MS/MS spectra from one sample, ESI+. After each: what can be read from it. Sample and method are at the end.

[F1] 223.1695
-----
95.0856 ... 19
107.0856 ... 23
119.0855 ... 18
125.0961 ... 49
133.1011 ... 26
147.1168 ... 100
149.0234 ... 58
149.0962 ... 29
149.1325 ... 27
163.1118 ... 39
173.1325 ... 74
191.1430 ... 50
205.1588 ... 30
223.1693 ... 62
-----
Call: The ion is C14H23O2+. It comes off at 581 s.
Peaks:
  m/z 95.0856 C7H11+
  m/z 107.0856 C8H11+
  m/z 119.0855 C9H11+
  m/z 125.0961 C8H13O+ (loss of C6H10O)
  m/z 133.1011 C10H13+ (loss of C4H10O2)
  m/z 147.1168 C11H15+ (loss of C3H8O2)
  m/z 149.0962 C10H13O+ (loss of C4H10O)
  m/z 149.1325 C11H17+ (loss of C3H6O2)
  m/z 163.1118 C11H15O+ (loss of C3H8O)
  m/z 173.1325 C13H17+ (loss of CH6O2)
  m/z 191.1430 C13H19O+ (loss of CH4O)
  m/z 205.1588 C14H21O+ (loss of H2O)
  m/z 223.1693 precursor

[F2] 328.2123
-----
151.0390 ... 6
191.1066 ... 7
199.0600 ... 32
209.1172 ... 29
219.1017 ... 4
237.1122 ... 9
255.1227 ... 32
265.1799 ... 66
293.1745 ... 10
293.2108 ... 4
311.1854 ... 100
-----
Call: Likely formula C17H26O5 ([M+NH4]+, ion C17H30NO5+). It comes off at 586 s.
Peaks:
  m/z 151.0390 C8H7O3+
  m/z 199.0600 C9H11O5+
  m/z 209.1172 C12H17O3+
  m/z 255.1227 C13H19O5+ (loss of C4H11N)
  m/z 265.1799 C16H25O3+ (loss of CH5NO2)
  m/z 293.1745 C17H25O4+ (loss of H2O + NH3)
  m/z 311.1854 C17H27O5+ (loss of NH3)

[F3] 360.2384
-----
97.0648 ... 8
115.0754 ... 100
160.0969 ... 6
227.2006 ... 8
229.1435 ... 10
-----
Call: The ion is C18H34NO6+. It comes off at 597 s.
Peaks:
  m/z 97.0648 C6H9O+
  m/z 115.0754 C6H11O2+
  m/z 160.0969 C7H14NO3+
  m/z 227.2006 C14H27O2+
  m/z 229.1435 C12H21O4+

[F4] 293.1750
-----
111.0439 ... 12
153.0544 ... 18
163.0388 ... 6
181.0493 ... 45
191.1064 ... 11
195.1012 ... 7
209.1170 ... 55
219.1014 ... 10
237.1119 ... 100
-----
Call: Likely formula C17H24O4 ([M+H]+, ion C17H25O4+). It comes off at 605 s.
Peaks:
  m/z 111.0439 C6H7O2+
  m/z 153.0544 C8H9O3+
  m/z 163.0388 C9H7O3+
  m/z 181.0493 C9H9O4+
  m/z 191.1064 C12H15O2+
  m/z 195.1012 C11H15O3+ (loss of C6H10O)
  m/z 209.1170 C12H17O3+ (loss of C5H8O)
  m/z 219.1014 C13H15O3+ (loss of C4H10O)
  m/z 237.1119 C13H17O4+ (loss of C4H8)

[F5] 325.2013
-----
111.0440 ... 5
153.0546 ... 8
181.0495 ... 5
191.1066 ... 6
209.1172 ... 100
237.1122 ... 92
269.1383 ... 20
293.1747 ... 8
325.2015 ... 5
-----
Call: Tentative composition C18H29O5+. It comes off at 607 s.
Peaks:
  m/z 111.0440 C6H7O2+
  m/z 153.0546 C8H9O3+
  m/z 181.0495 C9H9O4+
  m/z 191.1066 C12H15O2+
  m/z 209.1172 C12H17O3+
  m/z 237.1122 C13H17O4+ (loss of C5H12O)
  m/z 269.1383 C14H21O5+ (loss of C4H8)
  m/z 293.1747 C17H25O4+ (loss of CH4O)
  m/z 325.2015 precursor

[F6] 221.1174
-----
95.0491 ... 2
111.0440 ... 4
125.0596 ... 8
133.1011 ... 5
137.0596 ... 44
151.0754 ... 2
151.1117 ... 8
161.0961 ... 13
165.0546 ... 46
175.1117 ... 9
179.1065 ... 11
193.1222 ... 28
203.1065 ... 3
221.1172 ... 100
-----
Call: The ion is C13H17O3+. It comes off at 613 s.
Peaks:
  m/z 95.0491 C6H7O+
  m/z 111.0440 C6H7O2+
  m/z 125.0596 C7H9O2+ (loss of C6H8O)
  m/z 133.1011 C10H13+ (loss of C3H4O3)
  m/z 137.0596 C8H9O2+ (loss of C5H8O)
  m/z 151.0754 C9H11O2+ (loss of C4H6O)
  m/z 151.1117 C10H15O+ (loss of C3H2O2)
  m/z 161.0961 C11H13O+ (loss of C2H4O2)
  m/z 165.0546 C9H9O3+ (loss of C4H8)
  m/z 175.1117 C12H15O+ (loss of CH2O2)
  m/z 179.1065 C11H15O2+ (loss of C2H2O)
  m/z 193.1222 C12H17O2+ (loss of CO)
  m/z 203.1065 C13H15O2+ (loss of H2O)
  m/z 221.1172 precursor

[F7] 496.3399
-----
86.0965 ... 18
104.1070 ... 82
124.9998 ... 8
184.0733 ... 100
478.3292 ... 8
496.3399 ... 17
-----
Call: LPC 16:0, C24H50NO7P, [M+H]+; lysophosphatidylcholine by its class-specific fragments. It comes off at 614 s.
Peaks:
  m/z 86.0965 C5H12N+
  m/z 104.1070 C5H14NO+
  m/z 124.9998 C2H6O4P+
  m/z 184.0733 C5H15NO4P+
  m/z 478.3292 C24H49NO6P+ (loss of H2O)
  m/z 496.3399 precursor

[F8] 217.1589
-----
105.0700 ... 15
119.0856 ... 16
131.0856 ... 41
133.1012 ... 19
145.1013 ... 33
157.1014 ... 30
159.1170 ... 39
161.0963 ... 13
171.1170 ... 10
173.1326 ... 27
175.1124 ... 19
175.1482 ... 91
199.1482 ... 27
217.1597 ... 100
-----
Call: The ion is C15H21O+. It comes off at 616 s.
Peaks:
  m/z 105.0700 C8H9+
  m/z 119.0856 C9H11+ (loss of C6H10O)
  m/z 131.0856 C10H11+ (loss of C5H10O)
  m/z 133.1012 C10H13+ (loss of C5H8O)
  m/z 145.1013 C11H13+ (loss of C4H8O)
  m/z 157.1014 C12H13+ (loss of C3H8O)
  m/z 159.1170 C12H15+ (loss of C3H6O)
  m/z 161.0963 C11H13O+ (loss of C4H8)
  m/z 171.1170 C13H15+ (loss of C2H6O)
  m/z 173.1326 C13H17+ (loss of C2H4O)
  m/z 175.1124 C12H15O+ (loss of C3H6)
  m/z 175.1482 C13H19+ (loss of C2H2O)
  m/z 199.1482 C15H19+ (loss of H2O)
  m/z 217.1597 precursor

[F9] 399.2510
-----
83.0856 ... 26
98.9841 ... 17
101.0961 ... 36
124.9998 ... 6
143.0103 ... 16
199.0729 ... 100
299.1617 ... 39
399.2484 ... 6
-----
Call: Putatively Tri(butoxyethyl)phosphate (C18H39O7P, [M+H]+): CCCCOCCOP(=O)(OCCOCCCC)OCCOCCCC. (Organic acids and derivatives / Organic phosphoric acids and derivatives). It comes off at 626 s.
Peaks:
  m/z 83.0856 C6H11+
  m/z 98.9841 H4O4P+
  m/z 101.0961 C6H13O+ (piece *CCOCCCC)
  m/z 124.9998 C2H6O4P+
  m/z 143.0103 C2H8O5P+
  m/z 199.0729 C6H16O5P+
  m/z 299.1617 C12H28O6P+ (piece *OP(=O)(OCCOCCCC)OCCOCCCC)
  m/z 399.2484 precursor

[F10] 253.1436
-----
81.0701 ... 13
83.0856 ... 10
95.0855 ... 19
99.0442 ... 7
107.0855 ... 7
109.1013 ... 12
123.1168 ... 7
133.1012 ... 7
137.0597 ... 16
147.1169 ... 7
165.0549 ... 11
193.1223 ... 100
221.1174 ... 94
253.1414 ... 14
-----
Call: Likely formula C14H20O4 ([M+H]+, ion C14H21O4+). It comes off at 636 s.
Peaks:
  m/z 81.0701 C6H9+
  m/z 83.0856 C6H11+
  m/z 95.0855 C7H11+
  m/z 99.0442 C5H7O2+
  m/z 107.0855 C8H11+
  m/z 109.1013 C8H13+
  m/z 123.1168 C9H15+
  m/z 133.1012 C10H13+
  m/z 137.0597 C8H9O2+
  m/z 147.1169 C11H15+
  m/z 165.0549 C9H9O3+ (loss of C5H12O)
  m/z 193.1223 C12H17O2+ (loss of C2H4O2)
  m/z 221.1174 C13H17O3+ (loss of CH4O)
  m/z 253.1414 precursor
Candidates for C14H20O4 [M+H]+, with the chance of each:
  9% COC(=O)CCC(=O)C1=C(C)C(=O)CCC1(C)C (in silico)
  7% COC(=O)C1(C)CC2C(=O)CC1(C)C(=O)C2(C)C
  84% not listed

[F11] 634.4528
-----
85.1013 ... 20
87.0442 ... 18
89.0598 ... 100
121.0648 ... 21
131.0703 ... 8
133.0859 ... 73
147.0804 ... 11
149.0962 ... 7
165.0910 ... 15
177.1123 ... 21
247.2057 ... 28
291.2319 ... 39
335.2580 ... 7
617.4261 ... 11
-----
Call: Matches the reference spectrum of Nonoxynol-9. Formula C33H60O10, ion [M+NH4]+, structure O(CCOCCOCCOCCOCCOCCO)CCOCCOCCOc1ccc(CCCCCCCCC)cc1. It comes off at 640 s.
Peaks:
  m/z 85.1013 C6H13+ (piece *CCCCCC)
  m/z 87.0442 C4H7O2+
  m/z 89.0598 C4H9O2+ (piece *CCOCCO)
  m/z 121.0648 C8H9O+
  m/z 131.0703 C6H11O3+
  m/z 133.0859 C6H13O3+ (piece *CCOCCOCCO)
  m/z 147.0804 C10H11O+
  m/z 149.0962 C10H13O+
  m/z 165.0910 C10H13O2+
  m/z 177.1123 C8H17O4+ (piece *CCOCCOCCOCCO)
  m/z 247.2057 C17H27O+ (piece *CCOc1ccc(CCCCCCCCC)cc1)
  m/z 291.2319 C19H31O2+ (piece *CCOCCOc1ccc(CCCCCCCCC)cc1)
  m/z 335.2580 C21H35O3+ (piece *CCOCCOCCOc1ccc(CCCCCCCCC)cc1)
  m/z 617.4261 C33H61O10+ (loss of NH3)

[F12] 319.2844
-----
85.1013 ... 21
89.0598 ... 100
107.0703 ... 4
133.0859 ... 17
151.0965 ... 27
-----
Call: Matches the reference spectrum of Triethylene Glycol Monododecyl Ether. Formula C18H38O4, ion [M+H]+, structure CCCCCCCCCCCCOCCOCCOCCO. Branching and double-bond position are not determined by this spectrum. It comes off at 656 s.
Peaks:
  m/z 85.1013 C6H13+
  m/z 107.0703 C4H11O3+
  m/z 151.0965 C6H15O4+

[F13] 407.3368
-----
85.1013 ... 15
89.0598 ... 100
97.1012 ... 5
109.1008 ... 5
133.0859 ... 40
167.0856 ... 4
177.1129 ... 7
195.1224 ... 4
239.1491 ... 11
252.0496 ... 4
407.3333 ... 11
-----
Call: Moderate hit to Laureth-5, CCCCCCCCCCCCOCCOCCOCCOCCOCCO; C22H46O6 as [M+H]+. The formula is firmer than the structure. The spectrum does not place double bonds or branches. It comes off at 656 s.
Peaks:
  m/z 85.1013 C6H13+
  m/z 97.1012 C7H13+
  m/z 195.1224 C8H19O5+
  m/z 239.1491 C10H23O6+
  m/z 407.3333 precursor

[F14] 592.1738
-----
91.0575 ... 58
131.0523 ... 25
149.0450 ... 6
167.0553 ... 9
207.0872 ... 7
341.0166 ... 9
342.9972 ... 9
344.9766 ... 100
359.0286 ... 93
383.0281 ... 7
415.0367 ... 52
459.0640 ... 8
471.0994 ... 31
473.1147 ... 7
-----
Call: Unassigned. It comes off at 677 s.

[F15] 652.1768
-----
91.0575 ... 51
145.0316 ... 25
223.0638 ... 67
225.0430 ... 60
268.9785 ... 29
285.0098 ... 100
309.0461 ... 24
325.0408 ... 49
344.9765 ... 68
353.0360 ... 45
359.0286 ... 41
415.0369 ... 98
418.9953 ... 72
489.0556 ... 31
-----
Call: No confident match or formula. It comes off at 681 s.

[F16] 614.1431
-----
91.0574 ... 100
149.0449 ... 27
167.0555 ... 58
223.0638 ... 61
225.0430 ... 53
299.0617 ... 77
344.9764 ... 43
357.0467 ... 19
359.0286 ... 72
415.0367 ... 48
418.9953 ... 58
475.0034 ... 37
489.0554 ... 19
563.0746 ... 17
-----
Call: Unknown. It comes off at 692 s.

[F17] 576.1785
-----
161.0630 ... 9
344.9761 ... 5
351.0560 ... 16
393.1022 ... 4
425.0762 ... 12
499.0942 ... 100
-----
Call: No confident match or formula. It comes off at 692 s.

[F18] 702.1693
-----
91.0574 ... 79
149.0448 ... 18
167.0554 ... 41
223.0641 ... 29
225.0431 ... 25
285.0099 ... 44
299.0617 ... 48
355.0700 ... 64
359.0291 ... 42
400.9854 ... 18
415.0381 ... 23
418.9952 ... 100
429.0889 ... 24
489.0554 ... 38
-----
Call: Not annotated. It comes off at 695 s.

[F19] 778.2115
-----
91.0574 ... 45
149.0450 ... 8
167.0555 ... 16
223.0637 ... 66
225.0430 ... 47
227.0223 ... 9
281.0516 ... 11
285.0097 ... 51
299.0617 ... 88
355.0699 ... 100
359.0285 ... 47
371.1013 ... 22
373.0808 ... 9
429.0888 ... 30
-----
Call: No confident match or formula. It comes off at 697 s.

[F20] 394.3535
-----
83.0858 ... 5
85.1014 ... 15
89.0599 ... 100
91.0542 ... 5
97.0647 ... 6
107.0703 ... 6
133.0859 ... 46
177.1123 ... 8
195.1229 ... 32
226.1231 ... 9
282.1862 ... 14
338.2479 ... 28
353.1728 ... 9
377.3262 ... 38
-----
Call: Likely formula C21H44O5 ([M+NH4]+, ion C21H48NO5+). Likely class: Organooxygen compounds. It comes off at 705 s.
Peaks:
  m/z 83.0858 C6H11+
  m/z 85.1014 C6H13+
  m/z 91.0542 C7H7+
  m/z 97.0647 C6H9O+
  m/z 107.0703 C4H11O3+
  m/z 195.1229 C8H19O5+
  m/z 377.3262 C21H45O5+ (loss of NH3)
Candidates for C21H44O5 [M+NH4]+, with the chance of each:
  30% 2-[2-[2-(2-tridecoxyethoxy)ethoxy]ethoxy]ethanol, CCCCCCCCCCCCCOCCOCCOCCOCCO
  70% not listed

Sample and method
Source given for the study: environmental samples
Mass spectrometer: Q Exactive
Preparation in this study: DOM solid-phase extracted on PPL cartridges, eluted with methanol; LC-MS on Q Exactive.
Extract: PPL solid-phase extraction, methanol
Setting: water depth 900 m
Material: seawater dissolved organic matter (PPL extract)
Dataset: DOM - Patagonia Fjord
